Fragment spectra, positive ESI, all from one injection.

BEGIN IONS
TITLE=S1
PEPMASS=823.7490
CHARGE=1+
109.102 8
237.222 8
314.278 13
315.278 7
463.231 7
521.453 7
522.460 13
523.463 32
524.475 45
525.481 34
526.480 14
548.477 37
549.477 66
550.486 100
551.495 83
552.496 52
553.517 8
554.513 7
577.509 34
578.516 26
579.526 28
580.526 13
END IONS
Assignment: The ion is C50H99N2O6+. This ion alone may not settle the call. Elutes at 838 s. CE 22.5.
Fragment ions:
109.102 C8H13+
237.222 C16H29O+
315.278 C21H35N2+
549.477 C34H63NO4+•
550.486 C34H64NO4+
552.496 C34H66NO4+
553.517 C35H69O4+
554.513 C34H68NO4+
577.509 C36H67NO4+•
578.516 C36H68NO4+

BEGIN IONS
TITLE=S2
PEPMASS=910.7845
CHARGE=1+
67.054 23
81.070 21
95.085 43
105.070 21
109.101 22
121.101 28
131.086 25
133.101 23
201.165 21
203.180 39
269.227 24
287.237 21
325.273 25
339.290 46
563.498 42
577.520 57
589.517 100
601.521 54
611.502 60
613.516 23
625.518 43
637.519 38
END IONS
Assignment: triacylglycerol; TG 55:6; C58H100O6; [M+NH4]+. Only the total of carbons and double bonds is known. Elutes at 838 s. CE 22.5.
Fragment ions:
67.054 C5H7+
81.070 C6H9+
95.085 C7H11+
105.070 C8H9+
109.101 C8H13+
121.101 C9H13+
131.086 C10H11+
133.101 C10H13+
201.165 C15H21+
203.180 C15H23+
269.227 C20H29+
287.237 C20H31O+
325.273 C20H37O3+
339.290 C21H39O3+
577.520 C37H69O4+
589.517 C38H69O4+
601.521 C39H69O4+
611.502 C40H67O4+
613.516 C40H69O4+
625.518 C41H69O4+
637.519 C42H69O4+

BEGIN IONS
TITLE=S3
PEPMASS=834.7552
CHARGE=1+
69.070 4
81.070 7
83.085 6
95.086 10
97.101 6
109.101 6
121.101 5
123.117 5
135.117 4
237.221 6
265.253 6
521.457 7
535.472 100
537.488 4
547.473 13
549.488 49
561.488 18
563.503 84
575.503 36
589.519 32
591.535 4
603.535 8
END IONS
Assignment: Lipid: TG 49:2 (C52H96O6, [M+NH4]+). Only the total of carbons and double bonds is known. Elutes at 840 s. CE 22.5.
Fragment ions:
69.070 C5H9+
81.070 C6H9+
83.085 C6H11+
95.086 C7H11+
97.101 C7H13+
109.101 C8H13+
121.101 C9H13+
123.117 C9H15+
135.117 C10H15+
237.221 C16H29O+
265.253 C18H33O+
521.457 C33H61O4+
535.472 C34H63O4+
537.488 C34H65O4+
547.473 C35H63O4+
549.488 C35H65O4+
561.488 C36H65O4+
563.503 C36H67O4+
575.503 C37H67O4+
589.519 C38H69O4+
603.535 C39H71O4+

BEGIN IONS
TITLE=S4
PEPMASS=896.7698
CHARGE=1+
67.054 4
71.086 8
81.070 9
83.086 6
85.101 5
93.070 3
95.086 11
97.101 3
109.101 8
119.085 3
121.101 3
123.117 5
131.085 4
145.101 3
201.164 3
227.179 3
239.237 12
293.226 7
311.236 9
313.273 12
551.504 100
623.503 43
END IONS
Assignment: triacylglycerol; TG 54:6; C57H98O6; [M+NH4]+. Elutes at 840 s. CE 22.5.
Fragment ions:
71.086 C5H11+
81.070 C6H9+
83.086 C6H11+
85.101 C6H13+
95.086 C7H11+
109.101 C8H13+
123.117 C9H15+
239.237 C16H31O+
293.226 C22H29+
311.236 C22H31O+
313.273 C19H37O3+
551.504 C35H67O4+
623.503 C41H67O4+

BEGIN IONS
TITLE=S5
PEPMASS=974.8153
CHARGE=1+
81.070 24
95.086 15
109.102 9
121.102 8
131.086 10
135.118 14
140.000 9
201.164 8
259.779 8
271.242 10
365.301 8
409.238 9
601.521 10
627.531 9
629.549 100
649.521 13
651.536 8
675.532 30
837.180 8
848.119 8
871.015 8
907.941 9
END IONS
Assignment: Lipid: TG 60:9 (C63H104O6, [M+NH4]+). Only the total of carbons and double bonds is known. Elutes at 842 s. CE 22.5.
Fragment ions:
81.070 C6H9+
95.086 C7H11+
109.102 C8H13+
121.102 C9H13+
131.086 C10H11+
135.118 C10H15+
201.164 C15H21+
271.242 C20H31+
409.238 C26H33O4+
601.521 C39H69O4+
627.531 C41H71O4+
629.549 C41H73O4+
649.521 C43H69O4+
651.536 C43H71O4+
675.532 C45H71O4+

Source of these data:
Source: Homo sapiens
Mass spectrometer: Thermo Q Exactive Orbitrap
Study design: Monophasic lipid extraction was characterised in HepG2 cancer cells. Cells were treated with a desaturase inhibitor for 24 h and compared with untreated controls to see changes in lipid families.
Material: HepG2 cells
Strain: HepG2
Method: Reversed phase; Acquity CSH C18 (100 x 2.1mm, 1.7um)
Time: 24 h
Treatment: untreated control
Study: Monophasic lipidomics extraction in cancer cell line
